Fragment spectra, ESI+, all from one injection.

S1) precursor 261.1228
{70.0649, 17} [C4H8N+ pyrrolinium (proline/pyrrolidine immonium)]; {91.0542, 6} [C7H7+ benzyl/tropylium]; {96.0442, 2}; {98.0599, 8} [C5H8NO+ loss of C9H9NO2]; {107.0490, 48} [C7H7O+ hydroxybenzyl];
{108.0525, 3}; {113.0709, 7} [C5H9N2O+ loss of C9H8O2]; {119.0491, 5} [C8H7O+ loss of C6H10N2O2]; {136.0755, 41} [C8H10NO+ tyrosine immonium]; {137.0780, 4};
{147.0444, 3} [C9H7O2+ loss of C5H10N2O]; {153.0662, 2} [C7H9N2O2+ from *C1N=C(O)C2CCCN2C1=O]; {154.0735, 15} [C7H10N2O2+•]; {155.0809, 11} [C7H11N2O2+ from *C1N=C(O)C2CCCN2C1=O]; {188.1068, 2} [C12H14NO+ loss of C2H3NO2];
{233.1284, 4} [C13H17N2O2+ loss of CO]; {261.1233, 100} [C14H17N2O3+ (precursor)]
Call: Putatively cyclo(tyrosyl-prolyl) (C14H16N2O3, [M+H]+): O=C1C(Cc2ccc(O)cc2)N=C(O)C2CCCN12. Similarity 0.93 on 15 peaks. tR 1.5 min.

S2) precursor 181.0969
{70.0654, 9} [C4H8N+ loss of C5H5NO2]; {84.0438, 5} [C4H6NO+ loss of C5H7NO]; {115.0546, 10}; {125.0709, 32} [C6H9N2O+ loss of C3H4O]; {155.1184, 6};
{181.0970, 100} [C9H13N2O2+ (precursor)]
Call: Composition C9H13N2O2+; not identified further. Possibly formed in the source. tR 1.5 min.

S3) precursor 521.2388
{70.0648, 6} [C4H8N+]; {107.0490, 3}; {136.0756, 11} [C8H10NO+]; {155.0820, 4} [C7H11N2O2+]; {259.1152, 4};
{261.1231, 100} [C14H17N2O3+]; {262.1268, 16}
Call: Composition C28H33N4O6+; not identified further. tR 1.3 min.

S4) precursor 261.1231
{70.0648, 17} [C4H8N+ pyrrolinium (proline/pyrrolidine immonium)]; {91.0539, 6} [C7H7+ benzyl/tropylium]; {96.0441, 2}; {98.0600, 8} [C5H8NO+ loss of C9H9NO2]; {107.0489, 50} [C7H7O+ hydroxybenzyl];
{108.0526, 3}; {113.0705, 7} [C5H9N2O+ loss of C9H8O2]; {119.0491, 7} [C8H7O+ loss of C6H10N2O2]; {136.0754, 40} [C8H10NO+ tyrosine immonium]; {137.0780, 4};
{147.0440, 3} [C9H7O2+ loss of C5H10N2O]; {153.0656, 2} [C7H9N2O2+ from *C1N=C(O)C2CCCN2C1=O]; {154.0735, 15} [C7H10N2O2+•]; {155.0810, 11} [C7H11N2O2+ from *C1N=C(O)C2CCCN2C1=O]; {188.1065, 2} [C12H14NO+ loss of C2H3NO2];
{233.1284, 4} [C13H17N2O2+ loss of CO]; {261.1232, 100}
Call: Neutral formula C14H16N2O3 ([M+H]+); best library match cyclo(tyrosyl-prolyl), SMILES N1=C(O)C2CCCN2C(=O)C1Cc1ccc(O)cc1. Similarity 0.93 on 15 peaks. tR 1.3 min.

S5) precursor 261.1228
{70.0648, 18} [C4H8N+ pyrrolinium (proline/pyrrolidine immonium)]; {91.0538, 5} [C7H7+ benzyl/tropylium]; {96.0443, 2}; {98.0599, 10} [C5H8NO+ loss of C9H9NO2]; {107.0489, 52} [C7H7O+ hydroxybenzyl];
{108.0526, 4}; {113.0708, 9} [C5H9N2O+ loss of C9H8O2]; {119.0491, 5} [C8H7O+ loss of C6H10N2O2]; {136.0755, 42} [C8H10NO+ tyrosine immonium]; {137.0784, 4};
{147.0441, 3} [C9H7O2+ loss of C5H10N2O]; {153.0653, 2} [C7H9N2O2+ from *C1N=C(O)C2CCCN2C1=O]; {154.0732, 15} [C7H10N2O2+•]; {155.0810, 11} [C7H11N2O2+ from *C1N=C(O)C2CCCN2C1=O]; {188.1071, 2} [C12H14NO+ loss of C2H3NO2];
{233.1287, 4} [C13H17N2O2+ loss of CO]; {261.1230, 100} [C14H17N2O3+ (precursor)]
Call: C14H16N2O3, seen as [M+H]+. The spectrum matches cyclo(tyrosyl-prolyl), O=C1C(Cc2ccc(O)cc2)N=C(O)C2CCCN12 (MSI level 2). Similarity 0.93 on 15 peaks. tR 1.5 min.

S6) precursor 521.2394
{70.0647, 5} [C4H8N+]; {107.0490, 4} [C7H7O+]; {136.0757, 14} [C8H10NO+]; {155.0807, 4} [C7H11N2O2+]; {259.1142, 4};
{261.1229, 100} [C14H17N2O3+]; {262.1267, 13}
Call: Composition C28H33N4O6+; not identified further. Likely class: Carboxylic acids and derivatives. tR 1.3 min.

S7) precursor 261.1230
{70.0647, 19} [C4H8N+ pyrrolinium (proline/pyrrolidine immonium)]; {91.0538, 6} [C7H7+ benzyl/tropylium]; {98.0599, 9} [C5H8NO+ loss of C9H9NO2]; {107.0489, 52} [C7H7O+ hydroxybenzyl]; {108.0526, 3};
{113.0708, 8} [C5H9N2O+ loss of C9H8O2]; {119.0488, 6} [C8H7O+ loss of C6H10N2O2]; {136.0753, 43} [C8H10NO+ tyrosine immonium]; {137.0782, 4}; {147.0446, 3} [C9H7O2+ loss of C5H10N2O];
{153.0659, 2} [C7H9N2O2+ from *C1N=C(O)C2CCCN2C1=O]; {154.0734, 14} [C7H10N2O2+•]; {155.0810, 12} [C7H11N2O2+ from *C1N=C(O)C2CCCN2C1=O]; {188.1077, 2} [C12H14NO+ loss of C2H3NO2]; {233.1280, 5} [C13H17N2O2+ loss of CO];
{261.1229, 100}
Call: Level 2: cyclo(tyrosyl-prolyl) | C14H16N2O3 | [M+H]+ | O=C1C(Cc2ccc(O)cc2)N=C(O)C2CCCN12 A positional isomer or stereoisomer could give the same spectrum. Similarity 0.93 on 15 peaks. tR 1.3 min.

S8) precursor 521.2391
{70.0649, 5} [C4H8N+]; {107.0491, 4} [C7H7O+]; {136.0751, 15} [C8H10NO+]; {155.0809, 6} [C7H11N2O2+]; {259.1160, 4};
{261.1234, 100} [C14H17N2O3+]; {262.1268, 16}
Call: Composition C28H33N4O6+; not identified further. tR 1.3 min.

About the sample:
Organism or sample type: Burkholderia
Mass spectrometer: impact
Preparation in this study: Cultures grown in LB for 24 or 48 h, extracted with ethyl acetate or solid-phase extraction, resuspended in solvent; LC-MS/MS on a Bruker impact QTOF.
Medium: LB
Time: 24 h
Extract: ethyl acetate
Data set: Burkholderia trimethoprim LB
Accession: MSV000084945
